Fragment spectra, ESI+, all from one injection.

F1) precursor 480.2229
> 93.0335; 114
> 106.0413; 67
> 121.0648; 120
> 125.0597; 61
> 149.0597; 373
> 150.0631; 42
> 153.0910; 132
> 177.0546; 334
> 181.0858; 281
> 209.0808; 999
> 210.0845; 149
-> Ion C24H34NO9+, likely [M+NH4]+ of C24H30O9; structure open. Eluted at 2.4 min.

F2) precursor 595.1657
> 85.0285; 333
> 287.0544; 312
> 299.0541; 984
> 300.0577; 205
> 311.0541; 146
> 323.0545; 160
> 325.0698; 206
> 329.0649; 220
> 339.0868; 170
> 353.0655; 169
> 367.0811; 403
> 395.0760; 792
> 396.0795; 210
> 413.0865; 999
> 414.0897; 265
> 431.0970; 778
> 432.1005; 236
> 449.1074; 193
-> The ion is C27H31O15+. Eluted at 2.7 min.

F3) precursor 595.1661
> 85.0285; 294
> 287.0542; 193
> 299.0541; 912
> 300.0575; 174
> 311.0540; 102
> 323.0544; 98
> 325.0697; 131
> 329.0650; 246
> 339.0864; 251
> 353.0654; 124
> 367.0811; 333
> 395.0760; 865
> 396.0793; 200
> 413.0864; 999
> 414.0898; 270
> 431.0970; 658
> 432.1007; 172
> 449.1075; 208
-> The ion is C27H31O15+. Eluted at 2.8 min.

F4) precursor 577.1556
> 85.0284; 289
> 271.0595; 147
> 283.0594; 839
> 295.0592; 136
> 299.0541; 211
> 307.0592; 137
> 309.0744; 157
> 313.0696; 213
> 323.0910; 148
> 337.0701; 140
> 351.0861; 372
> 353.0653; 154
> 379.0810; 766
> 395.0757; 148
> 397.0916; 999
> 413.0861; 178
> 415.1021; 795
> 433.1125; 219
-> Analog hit: Cassiaoccidentalin A | CC1OC(c2c(O)cc3oc(-c4ccc(O)cc4)cc(=O)c3c2O)C(OC2OC(C)C(O)C(O)C2O)C(=O)C1O | [M+H]+ | delta +15.9949 | +O. Ion C27H29O14+, neutral C27H28O14. The formula is firmer than the structure. Eluted at 2.9 min.

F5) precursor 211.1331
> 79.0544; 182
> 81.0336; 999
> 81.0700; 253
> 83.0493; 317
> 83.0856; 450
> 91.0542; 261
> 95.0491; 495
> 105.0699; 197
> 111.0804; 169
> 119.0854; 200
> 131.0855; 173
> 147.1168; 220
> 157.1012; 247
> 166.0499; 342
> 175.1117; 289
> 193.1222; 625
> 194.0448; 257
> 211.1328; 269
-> The ion is C12H19O3+. Eluted at 3.0 min.

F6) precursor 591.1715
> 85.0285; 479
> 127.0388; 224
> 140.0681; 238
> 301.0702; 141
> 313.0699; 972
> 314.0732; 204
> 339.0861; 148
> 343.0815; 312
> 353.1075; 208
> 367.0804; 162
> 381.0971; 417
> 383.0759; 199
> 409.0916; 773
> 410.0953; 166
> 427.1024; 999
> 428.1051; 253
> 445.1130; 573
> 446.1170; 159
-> Ion C28H31O14+, likely [M+H]+ of C28H30O14; structure open. Eluted at 3.1 min.
Structure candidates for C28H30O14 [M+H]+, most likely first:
COc1cc(-c2cc(=O)c3c(O)c(C4OC(C)C(O)C(=O)C4OC4OC(C)C(O)C(O)C4O)c(O)cc3o2)ccc1O (in silico), p=0.13
other, p=0.87

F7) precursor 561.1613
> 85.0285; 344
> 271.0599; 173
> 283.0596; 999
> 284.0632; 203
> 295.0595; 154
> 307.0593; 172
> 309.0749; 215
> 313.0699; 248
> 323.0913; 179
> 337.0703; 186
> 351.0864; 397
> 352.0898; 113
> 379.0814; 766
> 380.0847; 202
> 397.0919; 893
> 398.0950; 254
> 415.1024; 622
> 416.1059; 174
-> [M+H]+ of C27H28O13: cassiaoccidentalin A, CC1OC(c2c(O)cc3oc(-c4ccc(O)cc4)cc(=O)c3c2O)C(OC2OC(C)C(O)C(O)C2O)C(=O)C1O, or an isomer much like it. Eluted at 3.1 min.
Structure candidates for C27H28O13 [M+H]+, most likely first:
cassiaoccidentalin A, CC1OC(c2c(O)cc3oc(-c4ccc(O)cc4)cc(=O)c3c2O)C(OC2OC(C)C(O)C(O)C2O)C(=O)C1O, p=0.17
CC1OC(c2c(O)cc(O)c3c(=O)cc(-c4ccc(O)cc4)oc23)C(OC2OC(C)C(O)C(O)C2O)C(=O)C1O, p=0.04
other, p=0.79

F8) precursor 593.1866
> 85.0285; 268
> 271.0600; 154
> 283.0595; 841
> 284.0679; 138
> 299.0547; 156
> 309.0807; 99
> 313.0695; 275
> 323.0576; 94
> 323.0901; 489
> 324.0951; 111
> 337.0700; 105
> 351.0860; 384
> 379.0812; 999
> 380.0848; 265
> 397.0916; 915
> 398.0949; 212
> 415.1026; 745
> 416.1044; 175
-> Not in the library, but it fragments like isovitexin 2''-O-rhamnoside (CC1OC(OC2C(c3c(O)cc4oc(-c5ccc(O)cc5)cc(=O)c4c3O)OC(CO)C(O)C2O)C(O)C(O)C1O) offset by +14.0157 = +CH2. That gives C28H32O14 ([M+H]+). The link is tentative. Eluted at 3.4 min.

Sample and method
Sample origin: Zea mays with Bacillus subtilis
MS platform: Q-Exactive
Study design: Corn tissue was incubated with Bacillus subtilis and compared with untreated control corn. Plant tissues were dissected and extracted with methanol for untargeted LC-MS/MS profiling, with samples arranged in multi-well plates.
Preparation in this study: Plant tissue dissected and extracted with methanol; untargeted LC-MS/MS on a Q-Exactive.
Extract: methanol
Material: corn plant tissue
Treatment: Bacillus subtilis inoculation
Data set: Corn-Bacillus Interaction V
Accession: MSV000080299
